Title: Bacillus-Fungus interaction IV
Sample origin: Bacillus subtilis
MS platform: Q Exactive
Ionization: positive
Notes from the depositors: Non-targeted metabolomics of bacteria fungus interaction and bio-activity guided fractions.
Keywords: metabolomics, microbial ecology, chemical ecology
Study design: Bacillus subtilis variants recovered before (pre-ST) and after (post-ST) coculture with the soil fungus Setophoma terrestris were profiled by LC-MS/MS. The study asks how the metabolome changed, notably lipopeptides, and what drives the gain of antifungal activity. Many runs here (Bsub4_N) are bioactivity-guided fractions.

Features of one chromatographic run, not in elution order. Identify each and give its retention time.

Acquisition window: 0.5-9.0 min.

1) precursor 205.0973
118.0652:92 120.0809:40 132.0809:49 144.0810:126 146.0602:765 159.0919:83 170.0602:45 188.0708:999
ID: Level 2: Tryptophan | C11H12N2O2 | [M+H]+ | NC(Cc1c[nH]c2ccccc12)C(=O)O Could also be O=C(O)CNCc1c[nH]c2ccccc12. tR 1.5 min.
Assigned peaks: 118.0652 C8H8N+ (C3H5NO2 lost); 132.0809 C9H10N+ (C2H3NO2 lost); 144.0810 C10H10N+ (CH3NO2 lost); 146.0602 C9H8NO+ (C2H5NO lost); 159.0919 C10H11N2+ (CH2O2 lost); 170.0602 C11H8NO+ (H2O + NH3 lost); 188.0708 C11H10NO2+ (NH3 lost)

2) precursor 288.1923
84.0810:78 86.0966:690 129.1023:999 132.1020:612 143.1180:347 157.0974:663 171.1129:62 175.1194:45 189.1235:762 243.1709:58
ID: Likely formula C13H25N3O4 ([M+H]+, ion C13H26N3O4+). tR 2.0 min.
Assigned peaks: 84.0810 C5H10N+; 86.0966 C5H12N+; 129.1023 C6H13N2O+ (C7H13NO3 lost); 132.1020 C6H14NO2+ (C7H12N2O2 lost); 143.1180 C7H15N2O+ (C6H11NO3 lost); 157.0974 C7H13N2O2+ (C6H13NO2 lost); 171.1129 C8H15N2O2+ (C5H11NO2 lost); 189.1235 C8H17N2O3+ (C5H9NO lost); 243.1709 C12H23N2O3+ (CH3NO lost)
Candidates for C13H25N3O4 [M+H]+, with the chance of each: Val-Gly-Leu, CC(C)CC(NC(=O)CNC(=O)C(N)C(C)C)C(=O)O (0.23); Val-Gly-Ile, CCC(C)C(NC(=O)CNC(=O)C(N)C(C)C)C(=O)O (0.16); not listed (0.61)

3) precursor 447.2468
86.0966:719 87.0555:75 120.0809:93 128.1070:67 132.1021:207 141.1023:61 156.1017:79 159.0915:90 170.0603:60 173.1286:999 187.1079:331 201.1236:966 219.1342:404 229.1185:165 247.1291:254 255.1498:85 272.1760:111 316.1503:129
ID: Likely formula C19H34N4O8 ([M+H]+, ion C19H35N4O8+). Class: Polypeptides. tR 2.4 min.
Assigned peaks: 86.0966 C5H12N+; 87.0555 C3H7N2O+; 120.0809 C8H10N+; 128.1070 C7H14NO+; 132.1021 C6H14NO2+; 141.1023 C7H13N2O+; 156.1017 C8H14NO2+; 159.0915 C10H11N2+; 170.0603 C11H8NO+; 173.1286 C8H17N2O2+; 187.1079 C8H15N2O3+; 201.1236 C9H17N2O3+; 219.1342 C9H19N2O4+; 229.1185 C10H17N2O4+; 247.1291 C10H19N2O5+; 255.1498 C16H19N2O+ (C3H16N2O7 lost); 272.1760 C16H22N3O+ (C3H13NO7 lost); 316.1503 C13H22N3O6+ (C6H13NO2 lost)

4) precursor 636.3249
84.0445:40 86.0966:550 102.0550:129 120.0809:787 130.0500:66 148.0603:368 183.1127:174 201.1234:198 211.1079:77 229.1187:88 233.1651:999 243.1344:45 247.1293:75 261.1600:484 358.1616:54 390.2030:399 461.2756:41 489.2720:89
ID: Likely formula C30H45N5O10 ([M+H]+, ion C30H46N5O10+). tR 2.4 min.
Assigned peaks: 84.0445 C4H6NO+; 86.0966 C5H12N+; 102.0550 C4H8NO2+; 120.0809 C8H10N+; 130.0500 C5H8NO3+; 148.0603 C5H10NO4+; 183.1127 C9H15N2O2+; 201.1234 C9H17N2O3+; 211.1079 C10H15N2O3+; 229.1187 C10H17N2O4+; 233.1651 C14H21N2O+; 243.1344 C11H19N2O4+; 247.1293 C10H19N2O5+; 261.1600 C15H21N2O2+; 358.1616 C15H24N3O7+; 390.2030 C20H28N3O5+
Candidates for C30H45N5O10 [M+H]+, with the chance of each: CC(C)CC(NC(=O)C(N)Cc1ccccc1)C(=O)NC(CCC(=O)O)C(=O)NC(CCC(=O)O)C(=O)NC(C(=O)O)C(C)C (0.11); CC(C)CC(NC(=O)C(N)Cc1ccccc1)C(=O)NC(CCC(=O)O)C(=O)NC(C(=O)NC(CCC(=O)O)C(=O)O)C(C)C (in silico) (0.09); CCC(C)C(NC(=O)C(N)Cc1ccccc1)C(=O)NC(CCC(=O)O)C(=O)NC(C(=O)NC(CCC(=O)O)C(=O)O)C(C)C (in silico) (0.05); not listed (0.75)

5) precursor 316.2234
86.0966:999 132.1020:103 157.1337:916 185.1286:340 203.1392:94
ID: Likely formula C15H29N3O4 ([M+H]+, ion C15H30N3O4+). tR 2.3 min.
Assigned peaks: 86.0966 C5H12N+; 132.1020 C6H14NO2+ (C9H16N2O2 lost); 157.1337 C8H17N2O+ (C7H13NO3 lost); 185.1286 C9H17N2O2+ (C6H13NO2 lost); 203.1392 C9H19N2O3+ (C6H11NO lost)
Candidates for C15H29N3O4 [M+H]+, with the chance of each: Ala-Ile-Ile, CCC(C)C(NC(=O)C(NC(=O)C(C)N)C(C)CC)C(=O)O (0.08); Ala-Ile-Leu, CCC(C)C(NC(=O)C(C)N)C(=O)NC(CC(C)C)C(=O)O (0.06); Ala-Leu-Ile, CCC(C)C(NC(=O)C(CC(C)C)NC(=O)C(C)N)C(=O)O (0.05); Ala-Leu-Leu, CC(C)CC(NC(=O)C(CC(C)C)NC(=O)C(C)N)C(=O)O (0.03); not listed (0.78)

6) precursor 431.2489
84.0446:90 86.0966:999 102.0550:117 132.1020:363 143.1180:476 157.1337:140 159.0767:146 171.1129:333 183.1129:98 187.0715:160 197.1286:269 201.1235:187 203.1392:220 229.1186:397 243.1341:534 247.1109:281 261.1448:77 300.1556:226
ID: Likely formula C19H34N4O7 ([M+H]+, ion C19H35N4O7+). tR 2.2 min.
Assigned peaks: 84.0446 C4H6NO+; 86.0966 C5H12N+; 102.0550 C4H8NO2+; 132.1020 C6H14NO2+; 143.1180 C7H15N2O+; 157.1337 C8H17N2O+; 159.0767 C6H11N2O3+; 171.1129 C8H15N2O2+; 183.1129 C9H15N2O2+; 187.0715 C7H11N2O4+; 197.1286 C10H17N2O2+; 201.1235 C9H17N2O3+; 203.1392 C9H19N2O3+; 229.1186 C10H17N2O4+; 243.1341 C11H19N2O4+ (C8H16N2O3 lost); 261.1448 C11H21N2O5+ (C8H14N2O2 lost); 300.1556 C13H22N3O5+ (C6H13NO2 lost)

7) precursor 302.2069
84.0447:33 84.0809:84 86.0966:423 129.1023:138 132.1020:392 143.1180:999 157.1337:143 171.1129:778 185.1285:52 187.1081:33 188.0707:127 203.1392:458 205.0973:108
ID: Likely formula C14H27N3O4 ([M+H]+, ion C14H28N3O4+). tR 2.0 min.
Assigned peaks: 84.0809 C5H10N+; 86.0966 C5H12N+; 129.1023 C6H13N2O+ (C8H15NO3 lost); 132.1020 C6H14NO2+ (C8H14N2O2 lost); 143.1180 C7H15N2O+ (C7H13NO3 lost); 157.1337 C8H17N2O+ (C6H11NO3 lost); 171.1129 C8H15N2O2+ (C6H13NO2 lost); 185.1285 C9H17N2O2+ (C5H11NO2 lost); 203.1392 C9H19N2O3+ (C5H9NO lost)
Candidates for C14H27N3O4 [M+H]+, with the chance of each: Ala-Val-Leu, CC(C)CC(NC(=O)C(NC(=O)C(C)N)C(C)C)C(=O)O (0.09); Ala-Val-Ile, CCC(C)C(NC(=O)C(NC(=O)C(C)N)C(C)C)C(=O)O (0.06); not listed (0.85)

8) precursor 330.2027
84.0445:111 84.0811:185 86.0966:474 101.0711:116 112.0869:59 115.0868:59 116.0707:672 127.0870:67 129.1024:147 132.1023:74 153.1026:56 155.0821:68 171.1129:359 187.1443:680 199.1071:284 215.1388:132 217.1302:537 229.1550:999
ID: Likely formula C15H27N3O5 ([M+H]+, ion C15H28N3O5+). tR 1.7 min.
Assigned peaks: 84.0445 C4H6NO+; 84.0811 C5H10N+; 86.0966 C5H12N+; 101.0711 C4H9N2O+; 112.0869 C5H10N3+; 115.0868 C5H11N2O+; 116.0707 C5H10NO2+; 127.0870 C6H11N2O+; 129.1024 C6H13N2O+; 132.1023 C6H14NO2+ (C9H14N2O3 lost); 153.1026 C8H13N2O+ (C7H15NO4 lost); 155.0821 C7H11N2O2+ (C8H17NO3 lost); 171.1129 C8H15N2O2+ (C7H13NO3 lost); 187.1443 C9H19N2O2+ (C6H9NO3 lost); 199.1071 C9H15N2O3+ (C6H13NO2 lost); 215.1388 C10H19N2O3+ (C5H9NO2 lost); 229.1550 C11H21N2O3+ (C4H7NO2 lost)

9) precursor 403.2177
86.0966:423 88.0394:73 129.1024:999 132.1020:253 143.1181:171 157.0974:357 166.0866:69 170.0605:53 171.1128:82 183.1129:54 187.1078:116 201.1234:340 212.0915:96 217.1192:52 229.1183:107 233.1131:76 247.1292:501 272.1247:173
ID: Likely formula C17H30N4O7 ([M+H]+, ion C17H31N4O7+). Class: Polypeptides. tR 2.1 min.
Assigned peaks: 86.0966 C5H12N+; 88.0394 C3H6NO2+; 129.1024 C6H13N2O+; 132.1020 C6H14NO2+; 143.1181 C7H15N2O+; 157.0974 C7H13N2O2+; 166.0866 C9H12NO2+; 170.0605 C11H8NO+; 171.1128 C8H15N2O2+; 183.1129 C9H15N2O2+; 187.1078 C8H15N2O3+; 201.1234 C9H17N2O3+; 212.0915 C10H14NO4+ (C7H17N3O3 lost); 217.1192 C9H17N2O4+ (C8H14N2O3 lost); 229.1183 C10H17N2O4+ (C7H14N2O3 lost); 233.1131 C9H17N2O5+ (C8H14N2O2 lost); 247.1292 C10H19N2O5+ (C7H12N2O2 lost); 272.1247 C11H18N3O5+ (C6H13NO2 lost)

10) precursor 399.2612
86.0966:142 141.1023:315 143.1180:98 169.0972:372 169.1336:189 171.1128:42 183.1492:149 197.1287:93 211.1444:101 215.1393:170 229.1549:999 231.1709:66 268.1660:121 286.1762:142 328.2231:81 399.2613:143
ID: Likely formula C19H34N4O5 ([M+H]+, ion C19H35N4O5+). tR 2.2 min.
Assigned peaks: 86.0966 C5H12N+; 141.1023 C7H13N2O+; 143.1180 C7H15N2O+; 169.0972 C8H13N2O2+; 169.1336 C9H17N2O+; 171.1128 C8H15N2O2+; 183.1492 C10H19N2O+; 197.1287 C10H17N2O2+; 211.1444 C11H19N2O2+ (C8H16N2O3 lost); 215.1393 C10H19N2O3+ (C9H16N2O2 lost); 229.1549 C11H21N2O3+ (C8H14N2O2 lost); 231.1709 C11H23N2O3+ (C8H12N2O2 lost); 268.1660 C13H22N3O3+ (C6H13NO2 lost); 286.1762 C13H24N3O4+ (C6H11NO lost); 328.2231 C16H30N3O4+ (C3H5NO lost); 399.2613 C19H35N4O5+ precursor

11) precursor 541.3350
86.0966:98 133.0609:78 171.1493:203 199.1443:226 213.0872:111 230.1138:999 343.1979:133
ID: Likely formula C25H44N6O7 ([M+H]+, ion C25H45N6O7+). tR 2.1 min.
Assigned peaks: 86.0966 C5H12N+; 133.0609 C4H9N2O3+; 171.1493 C9H19N2O+; 199.1443 C10H19N2O2+; 213.0872 C9H13N2O4+; 230.1138 C9H16N3O4+; 343.1979 C15H27N4O5+ (C10H18N2O2 lost)

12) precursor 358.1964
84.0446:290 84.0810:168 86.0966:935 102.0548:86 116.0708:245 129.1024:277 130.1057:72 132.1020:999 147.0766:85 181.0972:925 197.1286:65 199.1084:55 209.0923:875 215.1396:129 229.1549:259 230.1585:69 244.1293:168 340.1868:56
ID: Likely formula C16H27N3O6 ([M+H]+, ion C16H28N3O6+). Class: Carboxylic acids and derivatives. tR 1.7 min.
Assigned peaks: 84.0446 C4H6NO+; 84.0810 C5H10N+; 86.0966 C5H12N+; 102.0548 C4H8NO2+; 116.0708 C5H10NO2+; 129.1024 C6H13N2O+; 132.1020 C6H14NO2+; 147.0766 C5H11N2O3+; 181.0972 C9H13N2O2+ (C7H15NO4 lost); 197.1286 C10H17N2O2+ (C6H11NO4 lost); 199.1084 C9H15N2O3+ (C7H13NO3 lost); 209.0923 C10H13N2O3+ (C6H15NO3 lost); 215.1396 C10H19N2O3+ (C6H9NO3 lost); 229.1549 C11H21N2O3+ (C5H7NO3 lost); 244.1293 C10H18N3O4+ (C6H10O2 lost); 340.1868 C16H26N3O5+ (H2O lost)

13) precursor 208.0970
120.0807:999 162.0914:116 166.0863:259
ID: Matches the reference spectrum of N-acetylphenylalanine. Formula C11H13NO3, ion [M+H]+, structure CC(=O)NC(Cc1ccccc1)C(=O)O. tR 2.3 min.
Assigned peaks: 120.0807 C8H10N+ phenylalanine immonium; 162.0914 C10H12NO+ (CH2O2 lost); 166.0863 C9H12NO2+ (C2H2O lost)

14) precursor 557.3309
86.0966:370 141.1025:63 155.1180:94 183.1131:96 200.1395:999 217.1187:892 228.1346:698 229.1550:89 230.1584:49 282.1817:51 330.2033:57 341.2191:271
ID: Likely formula C25H44N6O8 ([M+H]+, ion C25H45N6O8+). Class: Polypeptides. tR 2.4 min.
Assigned peaks: 86.0966 C5H12N+; 141.1025 C7H13N2O+; 155.1180 C8H15N2O+; 183.1131 C9H15N2O2+; 200.1395 C9H18N3O2+; 217.1187 C9H17N2O4+; 228.1346 C10H18N3O3+; 229.1550 C11H21N2O3+; 282.1817 C14H24N3O3+; 330.2033 C15H28N3O5+; 341.2191 C16H29N4O4+

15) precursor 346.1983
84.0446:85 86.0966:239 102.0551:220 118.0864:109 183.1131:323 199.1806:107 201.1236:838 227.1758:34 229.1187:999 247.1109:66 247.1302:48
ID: Likely formula C15H27N3O6 ([M+H]+, ion C15H28N3O6+). tR 1.6 min.
Assigned peaks: 84.0446 C4H6NO+; 86.0966 C5H12N+; 102.0551 C4H8NO2+; 118.0864 C5H12NO2+; 183.1131 C9H15N2O2+ (C6H13NO4 lost); 199.1806 C11H23N2O+ (C4H5NO5 lost); 201.1236 C9H17N2O3+ (C6H11NO3 lost); 229.1187 C10H17N2O4+ (C5H11NO2 lost); 247.1302 C10H19N2O5+ (C5H9NO lost)
Candidates for C15H27N3O6 [M+H]+, with the chance of each: Leu-Asp-Val, CC(C)CC(N)C(=O)NC(CC(=O)O)C(=O)NC(C(=O)O)C(C)C (0.16); Ile-Asp-Val, CCC(C)C(N)C(=O)NC(CC(=O)O)C(=O)NC(C(=O)O)C(C)C (0.06); Glu-Val-Val, CC(C)C(NC(=O)C(NC(=O)C(N)CCC(=O)O)C(C)C)C(=O)O (0.05); Asp-Leu-Val, CC(C)CC(NC(=O)C(N)CC(=O)O)C(=O)NC(C(=O)O)C(C)C (0.04); not listed (0.69)

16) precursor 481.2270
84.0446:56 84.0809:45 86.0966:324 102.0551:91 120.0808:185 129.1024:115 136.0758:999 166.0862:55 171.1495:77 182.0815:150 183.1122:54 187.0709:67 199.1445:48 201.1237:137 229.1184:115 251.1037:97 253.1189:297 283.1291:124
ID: Likely formula C22H32N4O8 ([M+H]+, ion C22H33N4O8+). Class: Polypeptides. tR 1.9 min.
Assigned peaks: 84.0446 C4H6NO+; 84.0809 C5H10N+; 86.0966 C5H12N+; 102.0551 C4H8NO2+; 120.0808 C8H10N+; 129.1024 C6H13N2O+; 136.0758 C8H10NO+; 166.0862 C9H12NO2+; 171.1495 C9H19N2O+; 182.0815 C9H12NO3+; 183.1122 C9H15N2O2+; 187.0709 C7H11N2O4+; 199.1445 C10H19N2O2+; 201.1237 C9H17N2O3+; 229.1184 C10H17N2O4+; 251.1037 C12H15N2O4+; 253.1189 C12H17N2O4+; 283.1291 C13H19N2O5+ (C9H14N2O3 lost)

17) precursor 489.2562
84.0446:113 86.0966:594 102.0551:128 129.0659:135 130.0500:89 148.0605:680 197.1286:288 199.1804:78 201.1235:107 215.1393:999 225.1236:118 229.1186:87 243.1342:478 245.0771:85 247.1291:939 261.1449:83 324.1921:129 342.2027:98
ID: Likely formula C21H36N4O9 ([M+H]+, ion C21H37N4O9+). Class: Polypeptides. tR 1.6 min.
Assigned peaks: 84.0446 C4H6NO+; 86.0966 C5H12N+; 102.0551 C4H8NO2+; 129.0659 C5H9N2O2+; 130.0500 C5H8NO3+; 148.0605 C5H10NO4+; 197.1286 C10H17N2O2+; 199.1804 C11H23N2O+; 201.1235 C9H17N2O3+; 215.1393 C10H19N2O3+; 225.1236 C11H17N2O3+; 229.1186 C10H17N2O4+; 243.1342 C11H19N2O4+; 245.0771 C9H13N2O6+; 247.1291 C10H19N2O5+; 261.1449 C11H21N2O5+; 324.1921 C16H26N3O4+ (C5H11NO5 lost); 342.2027 C16H28N3O5+ (C5H9NO4 lost)

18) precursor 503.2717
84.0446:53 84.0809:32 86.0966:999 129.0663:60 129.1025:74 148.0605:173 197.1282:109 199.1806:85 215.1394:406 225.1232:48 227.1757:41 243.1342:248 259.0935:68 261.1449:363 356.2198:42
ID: Likely formula C22H38N4O9 ([M+H]+, ion C22H39N4O9+). Class: Polypeptides. tR 1.9 min.
Assigned peaks: 84.0446 C4H6NO+; 86.0966 C5H12N+; 129.0663 C5H9N2O2+; 129.1025 C6H13N2O+; 148.0605 C5H10NO4+; 197.1282 C10H17N2O2+; 199.1806 C11H23N2O+; 215.1394 C10H19N2O3+; 225.1232 C11H17N2O3+; 227.1757 C12H23N2O2+; 243.1342 C11H19N2O4+; 259.0935 C10H15N2O6+; 261.1449 C11H21N2O5+

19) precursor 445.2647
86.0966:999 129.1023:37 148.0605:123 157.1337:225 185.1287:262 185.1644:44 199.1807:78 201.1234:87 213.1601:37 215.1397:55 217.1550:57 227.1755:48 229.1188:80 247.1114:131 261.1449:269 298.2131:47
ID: Likely formula C20H36N4O7 ([M+H]+, ion C20H37N4O7+). tR 2.0 min.
Assigned peaks: 86.0966 C5H12N+; 148.0605 C5H10NO4+; 157.1337 C8H17N2O+; 185.1287 C9H17N2O2+; 185.1644 C10H21N2O+; 199.1807 C11H23N2O+; 201.1234 C9H17N2O3+; 215.1397 C10H19N2O3+; 217.1550 C10H21N2O3+; 227.1755 C12H23N2O2+; 229.1188 C10H17N2O4+; 261.1449 C11H21N2O5+ (C9H16N2O2 lost); 298.2131 C15H28N3O3+ (C5H9NO4 lost)

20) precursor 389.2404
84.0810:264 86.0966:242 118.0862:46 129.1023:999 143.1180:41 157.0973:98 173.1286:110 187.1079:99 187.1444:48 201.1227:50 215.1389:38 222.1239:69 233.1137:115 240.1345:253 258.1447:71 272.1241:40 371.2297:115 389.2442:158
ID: Likely formula C17H32N4O6 ([M+H]+, ion C17H33N4O6+). tR 1.7 min.
Assigned peaks: 84.0810 C5H10N+; 86.0966 C5H12N+; 118.0862 C5H12NO2+; 129.1023 C6H13N2O+; 143.1180 C7H15N2O+; 157.0973 C7H13N2O2+; 173.1286 C8H17N2O2+; 187.1079 C8H15N2O3+; 187.1444 C9H19N2O2+; 201.1227 C9H17N2O3+ (C8H16N2O3 lost); 233.1137 C9H17N2O5+ (C8H16N2O lost); 240.1345 C11H18N3O3+ (C6H15NO3 lost); 258.1447 C11H20N3O4+ (C6H13NO2 lost); 272.1241 C11H18N3O5+ (C6H15NO lost); 371.2297 C17H31N4O5+ (H2O lost); 389.2442 C17H33N4O6+ precursor
Candidates for C17H32N4O6 [M+H]+, with the chance of each: Glu-Lys-Leu, CC(C)CC(NC(=O)C(CCCCN)NC(=O)C(N)CCC(=O)O)C(=O)O (0.15); Glu-Lys-Ile, CCC(C)C(NC(=O)C(CCCCN)NC(=O)C(N)CCC(=O)O)C(=O)O (0.05); not listed (0.80)

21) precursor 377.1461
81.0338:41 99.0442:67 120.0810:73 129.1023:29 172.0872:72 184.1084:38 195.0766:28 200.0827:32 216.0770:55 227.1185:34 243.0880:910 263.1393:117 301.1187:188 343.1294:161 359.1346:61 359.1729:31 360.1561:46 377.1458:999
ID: C17H20N4O6, [M+H]+: Riboflavin or an isomer (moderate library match). Cc1cc2nc3c(O)nc(=O)nc-3n(CC(O)C(O)C(O)CO)c2cc1C. Compound class: Organoheterocyclic compounds / Pteridines and derivatives. tR 2.1 min.
Assigned peaks: 81.0338 C5H5O+; 99.0442 C5H7O2+; 172.0872 C10H10N3+; 200.0827 C11H10N3O+ (C6H11NO5 lost); 216.0770 C11H10N3O2+ (C6H11NO4 lost); 243.0880 C12H11N4O2+ (C5H10O4 lost); 359.1346 C17H19N4O5+ (H2O lost); 377.1458 C17H21N4O6+ precursor

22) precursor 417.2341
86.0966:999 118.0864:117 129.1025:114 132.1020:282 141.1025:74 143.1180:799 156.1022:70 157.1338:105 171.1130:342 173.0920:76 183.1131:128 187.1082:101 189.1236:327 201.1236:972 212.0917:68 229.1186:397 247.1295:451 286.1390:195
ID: Likely formula C18H32N4O7 ([M+H]+, ion C18H33N4O7+). Class: Polypeptides. tR 2.1 min.
Assigned peaks: 86.0966 C5H12N+; 118.0864 C5H12NO2+; 129.1025 C6H13N2O+; 132.1020 C6H14NO2+; 141.1025 C7H13N2O+; 143.1180 C7H15N2O+; 156.1022 C8H14NO2+; 157.1338 C8H17N2O+; 171.1130 C8H15N2O2+; 173.0920 C7H13N2O3+; 183.1131 C9H15N2O2+; 187.1082 C8H15N2O3+; 189.1236 C8H17N2O3+; 201.1236 C9H17N2O3+; 212.0917 C10H14NO4+; 229.1186 C10H17N2O4+ (C8H16N2O3 lost); 247.1295 C10H19N2O5+ (C8H14N2O2 lost); 286.1390 C12H20N3O5+ (C6H13NO2 lost)

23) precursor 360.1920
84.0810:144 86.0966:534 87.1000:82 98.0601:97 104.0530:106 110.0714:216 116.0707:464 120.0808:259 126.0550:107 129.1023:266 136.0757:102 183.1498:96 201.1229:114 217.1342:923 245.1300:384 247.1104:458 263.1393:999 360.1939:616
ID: Likely formula C19H25N3O4 ([M+H]+, ion C19H26N3O4+). Class: Polypeptides. tR 2.2 min.
Assigned peaks: 84.0810 C5H10N+; 86.0966 C5H12N+; 98.0601 C5H8NO+; 110.0714 C5H8N3+; 116.0707 C5H10NO2+; 120.0808 C8H10N+; 126.0550 C6H8NO2+; 129.1023 C6H13N2O+; 136.0757 C8H10NO+; 183.1498 C10H19N2O+ (C9H7NO3 lost); 201.1229 C9H17N2O3+ (C10H9NO lost); 217.1342 C13H17N2O+ (C6H9NO3 lost); 247.1104 C16H13N3+•; 263.1393 C14H19N2O3+ (C5H7NO lost); 360.1939 C19H26N3O4+ precursor
Candidates for C19H25N3O4 [M+H]+, with the chance of each: Pro-Phe-Pro, O=C(NC(Cc1ccccc1)C(=O)N1CCCC1C(=O)O)C1CCCN1 (0.45); not listed (0.55)

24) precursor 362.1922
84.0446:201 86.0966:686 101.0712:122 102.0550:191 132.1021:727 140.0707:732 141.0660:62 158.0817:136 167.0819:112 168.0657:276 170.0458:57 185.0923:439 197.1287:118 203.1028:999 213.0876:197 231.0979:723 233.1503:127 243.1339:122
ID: Likely formula C15H27N3O7 ([M+H]+, ion C15H28N3O7+). tR 1.5 min.
Assigned peaks: 84.0446 C4H6NO+; 86.0966 C5H12N+; 101.0712 C4H9N2O+; 102.0550 C4H8NO2+; 132.1021 C6H14NO2+; 140.0707 C7H10NO2+; 141.0660 C6H9N2O2+; 158.0817 C7H12NO3+; 167.0819 C8H11N2O2+ (C7H17NO5 lost); 168.0657 C8H10NO3+ (C7H18N2O4 lost); 170.0458 C7H8NO4+ (C8H20N2O3 lost); 185.0923 C8H13N2O3+ (C7H15NO4 lost); 197.1287 C10H17N2O2+ (C5H11NO5 lost); 203.1028 C8H15N2O4+ (C7H13NO3 lost); 213.0876 C9H13N2O4+ (C6H15NO3 lost); 231.0979 C9H15N2O5+ (C6H13NO2 lost); 233.1503 C10H21N2O4+ (C5H7NO3 lost); 243.1339 C11H19N2O4+ (C4H9NO3 lost)
Candidates for C15H27N3O7 [M+H]+, with the chance of each: Glu-Thr-Leu, CC(C)CC(NC(=O)C(NC(=O)C(N)CCC(=O)O)C(C)O)C(=O)O (0.07); Glu-Thr-Ile, CCC(C)C(NC(=O)C(NC(=O)C(N)CCC(=O)O)C(C)O)C(=O)O (0.04); not listed (0.89)

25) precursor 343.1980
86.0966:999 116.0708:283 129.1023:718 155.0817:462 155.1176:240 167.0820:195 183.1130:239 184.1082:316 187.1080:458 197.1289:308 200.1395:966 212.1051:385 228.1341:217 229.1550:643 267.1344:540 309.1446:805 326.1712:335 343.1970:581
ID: Likely formula C15H26N4O5 ([M+H]+, ion C15H27N4O5+). Class: Carboxylic acids and derivatives. tR 1.6 min.
Assigned peaks: 86.0966 C5H12N+; 116.0708 C5H10NO2+; 129.1023 C6H13N2O+; 155.0817 C7H11N2O2+ (C8H16N2O3 lost); 155.1176 C8H15N2O+ (C7H12N2O4 lost); 167.0820 C8H11N2O2+ (C7H16N2O3 lost); 183.1130 C9H15N2O2+ (C6H12N2O3 lost); 184.1082 C8H14N3O2+ (C7H13NO3 lost); 187.1080 C8H15N2O3+ (C7H12N2O2 lost); 197.1289 C10H17N2O2+ (C5H10N2O3 lost); 200.1395 C9H18N3O2+ (C6H9NO3 lost); 228.1341 C10H18N3O3+ (C5H9NO2 lost); 229.1550 C11H21N2O3+ (C4H6N2O2 lost); 267.1344 C13H19N2O4+ (C2H8N2O lost); 326.1712 C15H24N3O5+ (NH3 lost); 343.1970 C15H27N4O5+ precursor
Candidates for C15H26N4O5 [M+H]+, with the chance of each: Asn-Ile-Pro, CCC(C)C(NC(=O)C(N)CC(N)=O)C(=O)N1CCCC1C(=O)O (0.10); Asn-Leu-Pro, CC(C)CC(NC(=O)C(N)CC(N)=O)C(=O)N1CCCC1C(=O)O (0.08); not listed (0.82)
